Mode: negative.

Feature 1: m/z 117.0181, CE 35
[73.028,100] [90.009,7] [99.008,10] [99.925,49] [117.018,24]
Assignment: Fragment formulas: 99.008 C4H3O3-, 73.028 C3H5O2-. C4H5O4-; most likely C4H6O4 as [M-H]-. No structure assigned. Retention 11.3 min.
Candidates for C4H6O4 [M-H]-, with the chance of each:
Succinic acid, O=C(O)CCC(=O)O: 38%
other: 62%

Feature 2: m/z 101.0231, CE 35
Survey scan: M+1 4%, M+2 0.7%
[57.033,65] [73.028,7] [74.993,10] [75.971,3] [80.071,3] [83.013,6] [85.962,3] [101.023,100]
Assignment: Peaks explained: 83.013 C4H3O2-, 73.028 C3H5O2-, 57.033 C3H5O-. Ion formula C4H5O3-; adduct and structure open. Retention 10.7 min.

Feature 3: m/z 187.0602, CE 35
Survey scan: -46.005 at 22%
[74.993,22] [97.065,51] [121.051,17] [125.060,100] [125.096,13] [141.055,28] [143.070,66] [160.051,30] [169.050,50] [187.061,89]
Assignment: Main product ions: 143.070 C7H11O3-, 125.060 C7H9O2-, 97.065 C6H9O-. Ion formula C8H11O5-; adduct and structure open. Retention 11.2 min.

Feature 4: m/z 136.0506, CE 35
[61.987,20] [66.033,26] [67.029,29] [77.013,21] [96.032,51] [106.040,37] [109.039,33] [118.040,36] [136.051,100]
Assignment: Fragments: 118.040 C6H4N3-, 109.039 C5H5N2O-, 106.040 C5H4N3-, 77.013 C4HN2-, 67.029 C3H3N2-, 66.033 C4H4N-. Ion formula C6H6N3O-; adduct and structure open. Retention 12.1 min.

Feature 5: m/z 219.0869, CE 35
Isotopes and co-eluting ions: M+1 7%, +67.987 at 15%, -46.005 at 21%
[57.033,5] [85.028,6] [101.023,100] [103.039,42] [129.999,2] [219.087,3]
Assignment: Peaks explained: 103.039 C4H7O3-, 101.023 C4H5O3-, 85.028 C4H5O2-, 57.033 C3H5O-. Ion formula C9H15O6-; adduct and structure open. Retention 10.0 min.

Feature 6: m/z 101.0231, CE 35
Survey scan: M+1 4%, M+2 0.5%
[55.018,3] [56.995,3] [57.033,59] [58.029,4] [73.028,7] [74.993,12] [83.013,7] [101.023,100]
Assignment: Fragment formulas: 83.013 C4H3O2-, 73.028 C3H5O2-, 57.033 C3H5O-, 55.018 C3H3O-. Ion formula C4H5O3-; adduct and structure open. Retention 10.1 min.

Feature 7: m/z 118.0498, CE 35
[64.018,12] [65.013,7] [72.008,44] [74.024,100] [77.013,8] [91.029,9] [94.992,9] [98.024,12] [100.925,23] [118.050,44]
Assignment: Main product ions: 74.024 C2H4NO2-, 72.008 C2H2NO2-, 64.018 C4H2N-. Ion formula C4H8NO3-; adduct and structure open. Retention 11.1 min.

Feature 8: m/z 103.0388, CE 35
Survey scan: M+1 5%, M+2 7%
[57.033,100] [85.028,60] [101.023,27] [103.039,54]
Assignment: Fragment formulas: 85.028 C4H5O2-, 57.033 C3H5O-. Ion formula C4H7O3-; adduct and structure open. Retention 10.9 min.

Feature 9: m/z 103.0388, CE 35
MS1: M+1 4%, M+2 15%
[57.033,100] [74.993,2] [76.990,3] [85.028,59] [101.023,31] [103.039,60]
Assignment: Assigned ions: 85.028 C4H5O2-, 57.033 C3H5O-. Ion formula C4H7O3-; adduct and structure open. Retention 9.8 min.

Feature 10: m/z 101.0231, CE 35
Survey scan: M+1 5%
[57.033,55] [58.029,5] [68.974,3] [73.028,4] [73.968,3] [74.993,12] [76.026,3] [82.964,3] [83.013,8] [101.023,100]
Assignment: Fragments: 83.013 C4H3O2-, 57.033 C3H5O-. Ion formula C4H5O3-; adduct and structure open. Retention 11.3 min.

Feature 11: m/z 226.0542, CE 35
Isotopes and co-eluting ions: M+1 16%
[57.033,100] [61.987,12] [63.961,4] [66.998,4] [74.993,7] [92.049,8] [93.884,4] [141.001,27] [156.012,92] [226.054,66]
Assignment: Assigned ions: 156.012 C6H6NO2S-, 141.001 C6H5O2S-, 92.049 C6H6N-, 57.033 C3H5O-. Ion formula C10H12NO3S-; adduct and structure open. Retention 10.4 min.

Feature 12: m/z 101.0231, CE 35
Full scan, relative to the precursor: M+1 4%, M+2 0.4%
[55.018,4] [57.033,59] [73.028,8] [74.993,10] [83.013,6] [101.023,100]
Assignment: Ion formula C4H5O3-; adduct and structure open. Retention 10.3 min.

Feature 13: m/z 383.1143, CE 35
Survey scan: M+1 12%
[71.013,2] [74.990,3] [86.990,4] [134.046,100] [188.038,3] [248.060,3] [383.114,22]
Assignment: Assigned ions: 188.038 C7H10NO3S-, 134.046 C5H4N5-, 86.990 C3H3OS-. Level 2: S-adenosylhomocysteine | C14H20N6O5S | [M-H]- | n1cn(C2OC(CSCCC(N)C(=O)O)C(O)C2O)c2ncnc(N)c12. Retention 10.8 min.

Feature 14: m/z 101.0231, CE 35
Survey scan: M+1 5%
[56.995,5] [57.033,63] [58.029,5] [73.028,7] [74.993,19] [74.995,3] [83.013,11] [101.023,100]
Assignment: Peaks explained: 83.013 C4H3O2-, 73.028 C3H5O2-, 57.033 C3H5O-. Ion formula C4H5O3-; adduct and structure open. Retention 12.0 min.

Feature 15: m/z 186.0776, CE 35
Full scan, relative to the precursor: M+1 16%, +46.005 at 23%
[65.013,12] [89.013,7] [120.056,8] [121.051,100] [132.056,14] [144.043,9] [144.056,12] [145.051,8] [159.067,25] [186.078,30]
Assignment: Main product ions: 159.067 C8H7N4-, 132.056 C7H6N3-, 121.051 C5H5N4-. C9H8N5-; most likely C9H9N5 as [M-H]-. No structure assigned. Retention 10.2 min.

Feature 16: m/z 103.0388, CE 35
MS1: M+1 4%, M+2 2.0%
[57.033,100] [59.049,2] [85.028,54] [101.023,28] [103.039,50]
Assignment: Main product ions: 85.028 C4H5O2-, 57.033 C3H5O-. Ion formula C4H7O3-; adduct and structure open. Retention 10.7 min.

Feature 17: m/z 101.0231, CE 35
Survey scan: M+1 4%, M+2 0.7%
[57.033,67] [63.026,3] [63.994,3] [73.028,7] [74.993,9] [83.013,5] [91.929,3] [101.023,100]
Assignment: Main product ions: 83.013 C4H3O2-, 73.028 C3H5O2-, 57.033 C3H5O-. Ion formula C4H5O3-; adduct and structure open. Retention 9.9 min.

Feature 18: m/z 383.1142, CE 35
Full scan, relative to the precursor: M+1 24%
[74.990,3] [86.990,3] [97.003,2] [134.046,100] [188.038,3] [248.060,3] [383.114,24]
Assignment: Assigned ions: 188.038 C7H10NO3S-, 134.046 C5H4N5-, 86.990 C3H3OS-, 74.990 C2H3OS-. S-adenosylhomocysteine, C14H20N6O5S, [M-H]-, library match (level 2). SMILES Nc1ncnc2c1ncn2C1OC(CSCCC(N)C(=O)O)C(O)C1O Regioisomers cannot be ruled out by MS2. Retention 10.3 min.

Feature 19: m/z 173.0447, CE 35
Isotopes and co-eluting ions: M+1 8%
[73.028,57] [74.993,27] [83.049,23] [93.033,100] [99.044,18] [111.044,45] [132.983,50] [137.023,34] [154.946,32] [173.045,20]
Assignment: Assigned ions: 137.023 C7H5O3-, 111.044 C6H7O2-, 93.033 C6H5O-, 73.028 C3H5O2-. Ion formula C7H9O5-; adduct and structure open. Retention 11.9 min.

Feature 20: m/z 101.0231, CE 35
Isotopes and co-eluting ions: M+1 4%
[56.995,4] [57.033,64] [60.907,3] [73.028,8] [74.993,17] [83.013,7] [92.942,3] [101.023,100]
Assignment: Fragment formulas: 83.013 C4H3O2-, 73.028 C3H5O2-, 57.033 C3H5O-. Ion formula C4H5O3-; adduct and structure open. Retention 11.1 min.

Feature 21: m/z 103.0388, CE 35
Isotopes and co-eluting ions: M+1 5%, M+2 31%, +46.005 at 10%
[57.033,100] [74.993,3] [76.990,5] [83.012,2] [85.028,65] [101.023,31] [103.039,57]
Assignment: Fragment formulas: 85.028 C4H5O2-, 57.033 C3H5O-. Ion formula C4H7O3-; adduct and structure open. Retention 10.2 min.

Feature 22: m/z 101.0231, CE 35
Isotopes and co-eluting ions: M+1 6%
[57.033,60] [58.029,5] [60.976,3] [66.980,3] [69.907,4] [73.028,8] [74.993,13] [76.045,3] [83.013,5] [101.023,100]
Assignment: Ion formula C4H5O3-; adduct and structure open. Retention 11.5 min.

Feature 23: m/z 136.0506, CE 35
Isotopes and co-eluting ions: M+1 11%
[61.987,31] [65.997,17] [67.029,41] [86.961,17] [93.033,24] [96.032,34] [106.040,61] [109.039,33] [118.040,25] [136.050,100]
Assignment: Assigned ions: 106.040 C5H4N3-, 67.029 C3H3N2-. Ion formula C6H6N3O-; adduct and structure open. Retention 10.8 min.

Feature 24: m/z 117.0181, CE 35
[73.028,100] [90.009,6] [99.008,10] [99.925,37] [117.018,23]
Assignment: Fragment formulas: 99.008 C4H3O3-, 73.028 C3H5O2-. C4H5O4-; most likely C4H6O4 as [M-H]-. No structure assigned. Retention 10.5 min.
Candidates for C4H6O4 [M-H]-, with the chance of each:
Succinic acid, O=C(O)CCC(=O)O: 38%
other: 62%

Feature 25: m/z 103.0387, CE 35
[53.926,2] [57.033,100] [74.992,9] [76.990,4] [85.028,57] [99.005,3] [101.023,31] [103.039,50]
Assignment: Peaks explained: 85.028 C4H5O2-, 57.033 C3H5O-. Ion formula C4H7O3-; adduct and structure open. Retention 11.5 min.

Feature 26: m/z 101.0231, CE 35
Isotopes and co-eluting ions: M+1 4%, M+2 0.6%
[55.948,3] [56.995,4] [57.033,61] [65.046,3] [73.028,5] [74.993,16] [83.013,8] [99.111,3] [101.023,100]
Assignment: Fragment formulas: 83.013 C4H3O2-, 57.033 C3H5O-. Ion formula C4H5O3-; adduct and structure open. Retention 10.5 min.

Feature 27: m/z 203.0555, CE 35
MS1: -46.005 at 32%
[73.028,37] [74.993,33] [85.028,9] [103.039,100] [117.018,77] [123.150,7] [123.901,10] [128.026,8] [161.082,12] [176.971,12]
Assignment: Peaks explained: 117.018 C4H5O4-, 103.039 C4H7O3-, 73.028 C3H5O2-. Ion formula C8H11O6-; adduct and structure open. Retention 10.8 min.

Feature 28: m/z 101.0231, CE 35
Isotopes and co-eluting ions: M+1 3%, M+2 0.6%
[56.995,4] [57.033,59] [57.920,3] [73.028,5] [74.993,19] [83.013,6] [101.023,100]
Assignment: Peaks explained: 83.013 C4H3O2-, 57.033 C3H5O-. Ion formula C4H5O3-; adduct and structure open. Retention 11.7 min.

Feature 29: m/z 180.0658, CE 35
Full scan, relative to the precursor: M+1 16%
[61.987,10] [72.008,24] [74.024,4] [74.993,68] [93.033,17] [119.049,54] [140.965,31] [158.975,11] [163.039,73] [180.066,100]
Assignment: Fragment formulas: 163.039 C9H7O3-, 119.049 C8H7O-. Ion formula C9H10NO3-; adduct and structure open. Retention 10.1 min.

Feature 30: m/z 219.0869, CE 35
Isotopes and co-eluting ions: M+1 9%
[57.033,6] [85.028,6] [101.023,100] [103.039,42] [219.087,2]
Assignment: Fragments: 103.039 C4H7O3-, 101.023 C4H5O3-, 85.028 C4H5O2-. Ion formula C9H15O6-; adduct and structure open. Retention 10.4 min.

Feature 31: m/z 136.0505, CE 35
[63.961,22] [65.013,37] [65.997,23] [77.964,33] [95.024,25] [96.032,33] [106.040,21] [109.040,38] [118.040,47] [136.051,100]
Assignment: Ion formula C6H6N3O-; adduct and structure open. Retention 10.0 min.

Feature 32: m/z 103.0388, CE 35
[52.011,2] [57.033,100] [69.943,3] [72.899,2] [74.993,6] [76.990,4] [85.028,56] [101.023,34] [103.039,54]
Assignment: Fragments: 85.028 C4H5O2-, 57.033 C3H5O-. Ion formula C4H7O3-; adduct and structure open. Retention 11.1 min.

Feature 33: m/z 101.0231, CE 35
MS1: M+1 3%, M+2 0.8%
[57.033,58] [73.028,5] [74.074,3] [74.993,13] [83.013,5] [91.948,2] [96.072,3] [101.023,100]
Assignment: Ion formula C4H5O3-; adduct and structure open. Retention 10.9 min.

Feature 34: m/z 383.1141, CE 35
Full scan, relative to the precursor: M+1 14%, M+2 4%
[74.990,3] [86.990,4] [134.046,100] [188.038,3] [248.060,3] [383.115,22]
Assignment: Characteristic ions: 134.046 deprotonated adenine. S-adenosylhomocysteine, C14H20N6O5S, [M-H]-, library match (level 2). SMILES c1(N)ncnc2c1ncn2C1OC(CSCCC(N)C(=O)O)C(O)C1O A positional isomer or stereoisomer could give the same spectrum. Retention 10.6 min.

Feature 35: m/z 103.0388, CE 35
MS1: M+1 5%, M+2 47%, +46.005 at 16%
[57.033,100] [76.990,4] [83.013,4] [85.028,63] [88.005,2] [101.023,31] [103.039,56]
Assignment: Fragments: 85.028 C4H5O2-, 57.033 C3H5O-. Ion formula C4H7O3-; adduct and structure open. Retention 10.0 min.

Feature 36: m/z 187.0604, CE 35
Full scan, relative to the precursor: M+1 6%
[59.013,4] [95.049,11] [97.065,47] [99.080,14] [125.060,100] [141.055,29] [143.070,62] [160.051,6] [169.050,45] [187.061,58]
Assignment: Ion formula C8H11O5-; adduct and structure open. Retention 11.6 min.

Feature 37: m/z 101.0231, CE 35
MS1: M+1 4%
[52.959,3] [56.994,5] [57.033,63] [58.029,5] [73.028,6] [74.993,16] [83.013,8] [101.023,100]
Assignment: Fragments: 83.013 C4H3O2-, 57.033 C3H5O-. Ion formula C4H5O3-; adduct and structure open. Retention 12.1 min.

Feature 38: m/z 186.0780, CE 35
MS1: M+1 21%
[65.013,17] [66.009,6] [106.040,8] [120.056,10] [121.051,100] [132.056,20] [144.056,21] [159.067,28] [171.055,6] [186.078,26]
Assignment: Main product ions: 159.067 C8H7N4-, 121.051 C5H5N4-. C9H8N5-; most likely C9H9N5 as [M-H]-. No structure assigned. Retention 11.0 min.

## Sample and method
Mass spectrometer: Q Exactive
Run details: method: HILIC negative mode DDA; run type: standard; material: standard mix of compounds in water; sample source: Standards; chromatography: HILIC; SeQuant ZIC- pHILIC (150 x 2.1mm,5um)
Study: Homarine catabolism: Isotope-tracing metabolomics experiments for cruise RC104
